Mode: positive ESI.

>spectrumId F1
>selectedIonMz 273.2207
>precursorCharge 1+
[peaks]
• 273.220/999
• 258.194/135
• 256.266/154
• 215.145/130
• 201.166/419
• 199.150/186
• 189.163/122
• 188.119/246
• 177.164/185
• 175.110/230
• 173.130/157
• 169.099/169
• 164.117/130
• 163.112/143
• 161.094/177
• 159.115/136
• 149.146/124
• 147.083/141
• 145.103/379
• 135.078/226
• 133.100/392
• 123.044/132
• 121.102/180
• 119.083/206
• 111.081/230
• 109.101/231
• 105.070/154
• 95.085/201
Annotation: Composition C19H29O+; not identified further. Estimated probability 0.90. RT 7.0 min.
Assigned peaks: 95.085 C7H11+ loss of C12H18O | 105.070 C8H9+ loss of C11H20O | 109.101 C8H13+ loss of C11H16O | 111.081 C7H11O+ loss of C12H18 | 121.102 C9H13+ loss of C10H16O | 133.100 C10H13+ loss of C9H16O | 145.103 C11H13+ loss of C8H16O | 159.115 C12H15+ loss of C7H14O | 163.112 C11H15O+ loss of C8H14 | 175.110 C12H15O+ loss of C7H14 | 177.164 C13H21+ loss of C6H8O | 189.163 C14H21+ loss of C5H8O | 199.150 C15H19+ loss of C4H10O | 201.166 C15H21+ loss of C4H8O | 215.145 C15H19O+ loss of C4H10 | 273.220 precursor

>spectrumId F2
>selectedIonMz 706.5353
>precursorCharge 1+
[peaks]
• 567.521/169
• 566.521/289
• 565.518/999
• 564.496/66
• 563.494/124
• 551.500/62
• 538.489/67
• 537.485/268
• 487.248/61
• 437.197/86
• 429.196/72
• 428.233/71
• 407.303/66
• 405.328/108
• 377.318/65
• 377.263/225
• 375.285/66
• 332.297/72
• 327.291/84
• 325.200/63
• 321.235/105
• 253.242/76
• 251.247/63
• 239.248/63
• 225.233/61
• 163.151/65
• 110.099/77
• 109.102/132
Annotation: phosphatidylethanolamine; PE 33:0; C38H76NO8P; [M+H]+. RT 6.9 min.
Assigned peaks: 109.102 C8H13+ | 325.200 C18H29O5+ | 327.291 C20H39O3+ | 332.297 C22H38NO+ | 565.518 C36H69O4+ loss of C2H8NO4P

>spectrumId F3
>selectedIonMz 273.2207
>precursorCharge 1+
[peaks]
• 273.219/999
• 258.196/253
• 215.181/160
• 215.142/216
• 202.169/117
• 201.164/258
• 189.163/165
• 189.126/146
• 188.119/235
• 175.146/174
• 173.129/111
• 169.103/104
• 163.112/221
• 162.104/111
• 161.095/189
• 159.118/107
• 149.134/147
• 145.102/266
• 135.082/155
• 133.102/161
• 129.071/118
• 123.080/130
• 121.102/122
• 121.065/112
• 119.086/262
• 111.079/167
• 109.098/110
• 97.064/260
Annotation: Composition C19H29O+; not identified further. Estimated probability 0.99. RT 3.0 min.
Assigned peaks: 97.064 C6H9O+ loss of C13H20 | 111.079 C7H11O+ loss of C12H18 | 119.086 C9H11+ loss of C10H18O | 121.065 C8H9O+ loss of C11H20 | 121.102 C9H13+ loss of C10H16O | 123.080 C8H11O+ loss of C11H18 | 129.071 C10H9+ loss of C9H20O | 133.102 C10H13+ loss of C9H16O | 135.082 C9H11O+ loss of C10H18 | 145.102 C11H13+ loss of C8H16O | 149.134 C11H17+ loss of C8H12O | 159.118 C12H15+ loss of C7H14O | 161.095 C11H13O+ loss of C8H16 | 163.112 C11H15O+ loss of C8H14 | 189.126 C13H17O+ loss of C6H12 | 189.163 C14H21+ loss of C5H8O | 201.164 C15H21+ loss of C4H8O | 215.142 C15H19O+ loss of C4H10 | 215.181 C16H23+ loss of C3H6O | 273.219 precursor

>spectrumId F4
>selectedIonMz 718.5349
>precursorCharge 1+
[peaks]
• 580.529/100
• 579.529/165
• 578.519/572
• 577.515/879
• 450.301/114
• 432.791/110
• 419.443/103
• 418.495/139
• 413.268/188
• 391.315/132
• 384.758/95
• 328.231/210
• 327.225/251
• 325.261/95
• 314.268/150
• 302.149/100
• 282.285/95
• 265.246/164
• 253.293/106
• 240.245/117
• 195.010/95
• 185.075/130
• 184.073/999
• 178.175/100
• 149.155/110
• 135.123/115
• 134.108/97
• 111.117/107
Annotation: Composition C39H77NO8P+; not identified further. Estimated probability 0.96. RT 3.1 min.
Assigned peaks: 111.117 C8H15+ | 184.073 C5H15NO4P+ | 314.268 C18H36NO3+ | 413.268 C19H42O7P+ | 450.301 C22H45NO6P+

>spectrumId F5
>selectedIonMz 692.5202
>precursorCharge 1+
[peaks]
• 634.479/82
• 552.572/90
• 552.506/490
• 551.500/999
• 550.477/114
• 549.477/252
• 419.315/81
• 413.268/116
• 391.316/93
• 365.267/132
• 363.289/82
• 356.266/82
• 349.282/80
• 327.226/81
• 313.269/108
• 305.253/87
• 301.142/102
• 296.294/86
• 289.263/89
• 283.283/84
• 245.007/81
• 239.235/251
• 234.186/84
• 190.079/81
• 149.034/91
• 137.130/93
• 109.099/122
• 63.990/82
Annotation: [M+H]+ of PE 32:0, C37H74NO8P (rule-based lipid annotation). RT 2.9 min.
Assigned peaks: 234.186 C15H24NO+ | 239.235 C16H31O+ | 296.294 C19H38NO+ | 363.289 C23H39O3+ | 365.267 C22H37O4+ | 413.268 C19H42O7P+ | 551.500 C35H67O4+ loss of C2H8NO4P | 552.572 C36H74NO2+ loss of CHO6P | 634.479 C34H69NO7P+ loss of C3H6O

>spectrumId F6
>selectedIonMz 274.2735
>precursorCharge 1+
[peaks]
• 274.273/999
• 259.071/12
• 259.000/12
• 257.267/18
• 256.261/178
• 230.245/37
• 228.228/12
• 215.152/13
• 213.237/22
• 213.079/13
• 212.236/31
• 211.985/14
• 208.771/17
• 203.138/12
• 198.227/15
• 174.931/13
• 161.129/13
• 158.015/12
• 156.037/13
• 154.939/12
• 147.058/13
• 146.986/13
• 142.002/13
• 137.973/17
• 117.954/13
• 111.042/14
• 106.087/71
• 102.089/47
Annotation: Composition C16H36NO2+; not identified further. Estimated probability 0.92. RT 18.0 min.
Assigned peaks: 106.087 C4H12NO2+ loss of C12H24 | 212.236 C14H30N+ loss of C2H6O2 | 256.261 C16H34NO+ loss of H2O | 274.273 precursor
Chance of each structure: Lauryldiethanolamine, CCCCCCCCCCCCN(CCO)CCO as [M+H]+: 0.23 | Palmitic acid, CCCCCCCCCCCCCCCC(=O)O as [M+NH4]+: 0.07 | none of these: 0.70

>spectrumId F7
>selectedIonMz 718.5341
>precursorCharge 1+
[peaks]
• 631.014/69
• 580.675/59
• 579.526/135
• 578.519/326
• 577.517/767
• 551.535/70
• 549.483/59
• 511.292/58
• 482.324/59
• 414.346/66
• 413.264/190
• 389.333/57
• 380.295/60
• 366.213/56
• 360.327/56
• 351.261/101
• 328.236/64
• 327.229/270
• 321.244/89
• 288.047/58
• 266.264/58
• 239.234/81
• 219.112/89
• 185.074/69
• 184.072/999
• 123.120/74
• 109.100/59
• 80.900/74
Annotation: Composition C39H77NO8P+; not identified further. Likely class: Glycerophospholipids. Estimated probability 0.95. RT 3.1 min.
Assigned peaks: 109.100 C8H13+ | 184.072 C5H15NO4P+ | 219.112 C10H20O3P+ | 321.244 C20H33O3+ | 360.327 C24H42NO+ | 413.264 C19H42O7P+ | 482.324 C23H49NO7P+ | 577.517 C37H69O4+ loss of C2H8NO4P

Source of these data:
Mass spectrometer: maXis
This injection: run type: blank
Dataset: Cave Bacteria Metabolic Profiling
